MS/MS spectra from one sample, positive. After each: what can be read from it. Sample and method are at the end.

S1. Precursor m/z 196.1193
	(71.0602,201) C3H7N2+
	(72.0443,41) C3H6NO+
	(95.0602,53) C5H7N2+
	(96.0554,59) C4H6N3+
	(113.0821,999) C4H9N4+
	(137.0821,448) C6H9N4+
	(154.1087,53) C6H12N5+
	(155.0927,452) C6H11N4O+
	(161.0822,121) C8H9N4+
	(178.1086,60) C8H12N5+
	(179.0927,308) C8H11N4O+
	(179.1121,43)
	(196.1193,229) precursor
Identity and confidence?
Composition C8H14N5O+; not identified further. Retention time: 660 s.

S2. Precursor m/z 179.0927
	(68.0492,173) C4H6N+
	(69.0445,75) C3H5N2+
	(81.0445,50) C4H5N2+
	(95.0601,422) C5H7N2+
	(96.0553,63) C4H6N3+
	(110.0711,92) C5H8N3+
	(120.0554,87) C6H6N3+
	(137.0821,999) C6H9N4+
	(138.0660,40) C6H8N3O+
	(161.0821,76) C8H9N4+
	(179.0926,161) precursor
Best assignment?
Composition C8H11N4O+; not identified further. Retention time: 660 s.

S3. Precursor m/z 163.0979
	(66.0336,79) C4H4N+
	(68.0493,74) C4H6N+
	(81.0445,121) C4H5N2+
	(83.0601,168) C4H7N2+
	(95.0489,132)
	(95.0601,126) C5H7N2+
	(107.0602,418) C6H7N2+
	(122.0711,999) C6H8N3+
	(123.0790,234) C6H9N3+•
	(124.0743,76)
	(124.0868,603) C6H10N3+
	(138.1024,59)
	(148.0868,237)
Which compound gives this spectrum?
Composition C8H11N4+; not identified further. Retention time: 661 s.

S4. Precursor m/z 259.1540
	(55.0541,412) C4H7+
	(57.0334,144) C3H5O+
	(67.0540,185) C5H7+
	(79.0539,143) C6H7+
	(81.0697,114) C6H9+
	(83.0852,270) C6H11+
	(93.0697,121) C7H9+
	(97.1009,834) C7H13+
	(107.0853,310) C8H11+
	(125.0959,999) C8H13O+
	(135.0802,119) C9H11O+
	(189.1120,225) C9H17O4+
	(203.1278,258) C10H19O4+
	(259.1537,328) precursor
What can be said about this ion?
Composition C13H23O5+; not identified further. Retention time: 662 s.

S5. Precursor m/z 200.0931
	(56.0494,90) C3H6N+
	(66.0337,999) C4H4N+
	(77.0132,55) C4HN2+
	(109.0394,139)
	(118.0397,831) C6H4N3+
	(132.0555,81) C7H6N3+
	(133.0633,134) C7H7N3+•
	(136.0504,662)
	(159.0664,657) C8H7N4+
	(160.0742,248) C8H8N4+•
	(173.0819,46) C9H9N4+
	(200.0928,318) precursor
Identity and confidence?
Composition C10H10N5+; not identified further. Retention time: 662 s.

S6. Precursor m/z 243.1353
	(120.0555,61) C6H6N3+
	(161.0821,999) C8H9N4+
	(179.0925,229)
	(202.1085,736) C10H12N5+
	(220.1191,445)
	(243.1356,111) precursor
Identity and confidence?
Composition C12H15N6+; not identified further. This ion alone may not settle the call. Retention time: 662 s.

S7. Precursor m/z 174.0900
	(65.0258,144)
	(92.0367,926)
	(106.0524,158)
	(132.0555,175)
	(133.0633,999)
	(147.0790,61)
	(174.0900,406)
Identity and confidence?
No annotation. Retention time: 662 s.

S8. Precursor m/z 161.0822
	(52.0181,69) C3H2N+
	(54.0337,67) C3H4N+
	(66.0336,62) C4H4N+
	(67.0288,73) C3H3N2+
	(68.0493,121) C4H6N+
	(79.0288,367) C4H3N2+
	(93.0445,325) C5H5N2+
	(96.0441,65)
	(119.0602,59) C7H7N2+
	(120.0554,852) C6H6N3+
	(121.0632,747) C6H7N3+•
	(134.0711,171) C7H8N3+
	(138.0661,106)
	(161.0821,999) precursor
Best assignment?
Composition C8H9N4+; not identified further. Retention time: 663 s.

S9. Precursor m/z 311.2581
	(67.0540,439) C5H7+
	(69.0696,664) C5H9+
	(71.0853,289) C5H11+
	(81.0696,667) C6H9+
	(83.0852,532) C6H11+
	(93.0696,249) C7H9+
	(95.0853,673) C7H11+
	(97.1009,359) C7H13+
	(107.0854,311) C8H11+
	(109.1009,307) C8H13+
	(121.1009,490) C9H13+
	(135.1167,368) C10H15+
	(279.2318,228) C18H31O2+
	(311.2579,999) precursor
What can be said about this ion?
Composition C19H35O3+; not identified further. Class: Glycerolipids. Retention time: 664 s.

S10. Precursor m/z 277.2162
	(67.0540,242) C5H7+
	(69.0695,141) C5H9+
	(79.0539,197) C6H7+
	(81.0696,285) C6H9+
	(91.0540,122) C7H7+
	(93.0695,464) C7H9+
	(95.0852,257) C7H11+
	(107.0852,273) C8H11+
	(109.1009,169) C8H13+
	(121.1009,172) C9H13+
	(133.1009,133) C10H13+
	(135.1165,184) C10H15+
	(149.1321,147) C11H17+
	(277.2160,999) precursor
What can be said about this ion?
Composition C18H29O2+; not identified further. Retention time: 665 s.

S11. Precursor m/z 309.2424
	(67.0540,472) C5H7+
	(69.0696,316) C5H9+
	(79.0539,260) C6H7+
	(81.0696,544) C6H9+
	(93.0696,411) C7H9+
	(95.0853,522) C7H11+
	(109.1010,319) C8H13+
	(121.1010,240) C9H13+
	(151.1116,350) C10H15O+
	(165.1272,332) C11H17O+
	(166.1590,577)
	(224.1643,483)
	(277.2161,999) C18H29O2+
	(309.2425,425) precursor
Best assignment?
Composition C19H33O3+; not identified further. Class: Fatty Acyls. Retention time: 665 s.

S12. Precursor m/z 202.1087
	(68.0493,40) C4H6N+
	(79.0289,91) C4H3N2+
	(93.0446,120) C5H5N2+
	(120.0555,269) C6H6N3+
	(121.0633,78)
	(134.0712,71) C7H8N3+
	(161.0821,999) C8H9N4+
	(179.0926,276)
	(202.1085,308) precursor
What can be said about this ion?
Composition C10H12N5+; not identified further. Retention time: 665 s.

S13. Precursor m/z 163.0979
	(54.0337,767) C3H4N+
	(81.0445,564) C4H5N2+
	(82.0523,202)
	(95.0601,141) C5H7N2+
	(97.0758,91) C5H9N2+
	(122.0711,999) C6H8N3+
	(123.0789,106) C6H9N3+•
	(136.0868,213) C7H10N3+
	(140.0817,393)
	(163.0978,606) precursor
Best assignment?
Composition C8H11N4+; not identified further. Retention time: 667 s.

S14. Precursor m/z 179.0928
	(68.0493,167) C4H6N+
	(69.0445,74) C3H5N2+
	(81.0445,78) C4H5N2+
	(95.0601,415) C5H7N2+
	(96.0554,74) C4H6N3+
	(110.0711,96) C5H8N3+
	(120.0554,89) C6H6N3+
	(137.0821,999) C6H9N4+
	(138.0661,47) C6H8N3O+
	(161.0821,93) C8H9N4+
	(179.0926,172) precursor
Best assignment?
Composition C8H11N4O+; not identified further. Retention time: 668 s.

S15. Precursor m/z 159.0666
	(56.0494,98)
	(66.0336,999) C4H4N+
	(67.0289,129) C3H3N2+
	(77.0132,186) C4HN2+
	(109.0395,54)
	(118.0398,331) C6H4N3+
	(132.0556,78) C7H6N3+
	(136.0505,312)
	(159.0665,459) precursor
What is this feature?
Composition C8H7N4+; not identified further. Retention time: 668 s.

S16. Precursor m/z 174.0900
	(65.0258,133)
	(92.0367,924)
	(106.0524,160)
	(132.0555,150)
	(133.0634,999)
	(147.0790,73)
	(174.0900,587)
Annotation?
No confident match or formula. Retention time: 668 s.

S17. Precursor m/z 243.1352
	(120.0555,65) C6H6N3+
	(123.0804,55)
	(161.0821,999) C8H9N4+
	(179.0925,227)
	(202.1085,631) C10H12N5+
	(220.1191,359)
	(243.1354,74) precursor
What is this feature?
Composition C12H15N6+; not identified further. This ion alone may not settle the call. Retention time: 668 s.

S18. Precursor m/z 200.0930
	(56.0494,99) C3H6N+
	(66.0337,999) C4H4N+
	(77.0132,55) C4HN2+
	(109.0396,109)
	(118.0398,841) C6H4N3+
	(132.0556,73) C7H6N3+
	(133.0634,114) C7H7N3+•
	(136.0505,613)
	(159.0665,556) C8H7N4+
	(160.0744,191) C8H8N4+•
	(173.0821,41) C9H9N4+
	(200.0930,252) precursor
Annotation?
Composition C10H10N5+; not identified further. Retention time: 669 s.

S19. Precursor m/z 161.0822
	(66.0336,67) C4H4N+
	(67.0289,88) C3H3N2+
	(68.0493,136) C4H6N+
	(79.0288,384) C4H3N2+
	(81.0445,59) C4H5N2+
	(93.0445,346) C5H5N2+
	(96.0442,63)
	(107.0602,60) C6H7N2+
	(119.0602,59) C7H7N2+
	(120.0555,862) C6H6N3+
	(121.0633,695) C6H7N3+•
	(134.0712,193) C7H8N3+
	(138.0661,119)
	(161.0822,999) precursor
Annotation?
Composition C8H9N4+; not identified further. Retention time: 669 s.

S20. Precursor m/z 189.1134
	(66.0336,502) C4H4N+
	(107.0602,914) C6H7N2+
	(148.0868,999) C8H10N3+
	(189.1134,526) precursor
Best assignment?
Composition C10H13N4+; not identified further. Retention time: 669 s.

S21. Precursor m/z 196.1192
	(71.0601,167) C3H7N2+
	(95.0600,41) C5H7N2+
	(96.0553,63) C4H6N3+
	(113.0819,999) C4H9N4+
	(137.0820,383) C6H9N4+
	(154.1084,51) C6H12N5+
	(155.0925,503) C6H11N4O+
	(155.1119,70)
	(161.0819,103) C8H9N4+
	(178.1084,67) C8H12N5+
	(179.0925,337) C8H11N4O+
	(196.1190,245) precursor
What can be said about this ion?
Composition C8H14N5O+; not identified further. Retention time: 670 s.

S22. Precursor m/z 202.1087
	(68.0493,47) C4H6N+
	(79.0289,101) C4H3N2+
	(93.0446,141) C5H5N2+
	(120.0555,285) C6H6N3+
	(121.0633,79)
	(134.0711,63) C7H8N3+
	(161.0821,999) C8H9N4+
	(179.0926,247)
	(202.1085,283) precursor
Best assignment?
Composition C10H12N5+; not identified further. Retention time: 672 s.

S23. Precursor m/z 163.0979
	(54.0337,580) C3H4N+
	(55.0290,318) C2H3N2+
	(65.0258,301) C4H3N+•
	(81.0445,550) C4H5N2+
	(82.0397,643) C3H4N3+
	(82.0478,275)
	(82.0523,318)
	(106.0523,792) C6H6N2+•
	(122.0710,945) C6H8N3+
	(123.0663,999) C5H7N4+
	(123.0743,654)
	(123.0790,406) C6H9N3+•
	(147.0663,248) C7H7N4+
	(147.0789,385) C8H9N3+•
What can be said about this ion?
Composition C8H11N4+; not identified further. Retention time: 673 s.

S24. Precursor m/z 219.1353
	(69.0445,64) C3H5N2+
	(95.0601,45) C5H7N2+
	(96.0554,60) C4H6N3+
	(110.0710,47) C5H8N3+
	(137.0820,441) C6H9N4+
	(161.0820,349) C8H9N4+
	(178.1085,999) C8H12N5+
	(179.0925,62)
	(202.1085,90) C10H12N5+
	(219.1353,221) precursor
Identity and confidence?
Composition C10H15N6+; not identified further. Retention time: 673 s.

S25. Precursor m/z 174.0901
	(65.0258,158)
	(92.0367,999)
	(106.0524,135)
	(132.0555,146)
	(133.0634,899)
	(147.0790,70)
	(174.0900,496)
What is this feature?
Not annotated. Retention time: 674 s.

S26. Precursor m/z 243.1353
	(120.0554,69) C6H6N3+
	(161.0820,999) C8H9N4+
	(179.0925,234)
	(202.1085,651) C10H12N5+
	(220.1190,343)
	(243.1353,78) precursor
Annotation?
Composition C12H15N6+; not identified further. This ion alone may not settle the call. Retention time: 675 s.

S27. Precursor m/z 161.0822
	(52.0181,70) C3H2N+
	(54.0337,76) C3H4N+
	(66.0336,82) C4H4N+
	(67.0289,92) C3H3N2+
	(68.0493,132) C4H6N+
	(79.0288,416) C4H3N2+
	(93.0445,366) C5H5N2+
	(96.0441,70)
	(119.0602,71) C7H7N2+
	(120.0554,936) C6H6N3+
	(121.0632,730) C6H7N3+•
	(134.0712,178) C7H8N3+
	(138.0661,107)
	(161.0821,999) precursor
What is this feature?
Composition C8H9N4+; not identified further. Retention time: 675 s.

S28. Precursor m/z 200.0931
	(56.0495,74) C3H6N+
	(66.0337,999) C4H4N+
	(77.0133,50) C4HN2+
	(109.0396,97)
	(118.0398,737) C6H4N3+
	(132.0556,77) C7H6N3+
	(133.0634,123) C7H7N3+•
	(136.0505,581)
	(159.0665,589) C8H7N4+
	(160.0743,271) C8H8N4+•
	(173.0821,54) C9H9N4+
	(200.0929,345) precursor
What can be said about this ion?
Composition C10H10N5+; not identified further. Retention time: 675 s.

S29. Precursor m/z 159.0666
	(56.0494,95)
	(66.0336,999) C4H4N+
	(67.0289,156) C3H3N2+
	(77.0132,208) C4HN2+
	(109.0395,61)
	(118.0398,353) C6H4N3+
	(132.0556,68) C7H6N3+
	(136.0505,326)
	(159.0665,494) precursor
Best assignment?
Composition C8H7N4+; not identified further. Retention time: 676 s.

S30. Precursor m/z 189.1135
	(66.0336,517) C4H4N+
	(107.0602,892) C6H7N2+
	(148.0868,999) C8H10N3+
	(189.1134,560) precursor
What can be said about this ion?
Composition C10H13N4+; not identified further. Retention time: 676 s.

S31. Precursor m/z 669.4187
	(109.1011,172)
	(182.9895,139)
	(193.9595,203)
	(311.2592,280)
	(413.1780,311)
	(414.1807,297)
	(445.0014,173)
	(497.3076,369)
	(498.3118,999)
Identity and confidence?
Unassigned. Retention time: 676 s.

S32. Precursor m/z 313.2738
	(58.0730,355)
	(67.0540,217) C5H7+
	(69.0695,247) C5H9+
	(71.0852,999) C5H11+
	(72.0886,381)
	(81.0695,369) C6H9+
	(83.0852,334) C6H11+
	(85.1008,558) C6H13+
	(86.1042,215)
	(95.0851,536) C7H11+
	(96.0884,292)
	(97.1007,153) C7H13+
	(109.1008,195) C8H13+
	(123.1164,184) C9H15+
What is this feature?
Composition C19H37O3+; not identified further. Retention time: 677 s.

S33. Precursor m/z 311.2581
	(67.0540,473) C5H7+
	(69.0696,566) C5H9+
	(71.0852,237) C5H11+
	(81.0696,742) C6H9+
	(83.0852,494) C6H11+
	(95.0852,663) C7H11+
	(97.1009,293) C7H13+
	(109.1009,463) C8H13+
	(121.1009,430) C9H13+
	(123.1166,243) C9H15+
	(135.1167,311) C10H15+
	(169.1222,343) C10H17O2+
	(279.2318,427) C18H31O2+
	(311.2579,999) precursor
What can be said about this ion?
Composition C19H35O3+; not identified further. Class: Fatty Acyls. Possibly an in-source product of S31. Retention time: 678 s.

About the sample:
Mass spectrometer: Orbitrap Fusion Lumos
Study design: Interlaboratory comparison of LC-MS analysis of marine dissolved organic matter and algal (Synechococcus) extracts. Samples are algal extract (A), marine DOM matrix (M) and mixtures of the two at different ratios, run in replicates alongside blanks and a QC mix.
Run details: material: algal extract; method: positive mode, MS2, Orbitrap Fusion Lumos
Title: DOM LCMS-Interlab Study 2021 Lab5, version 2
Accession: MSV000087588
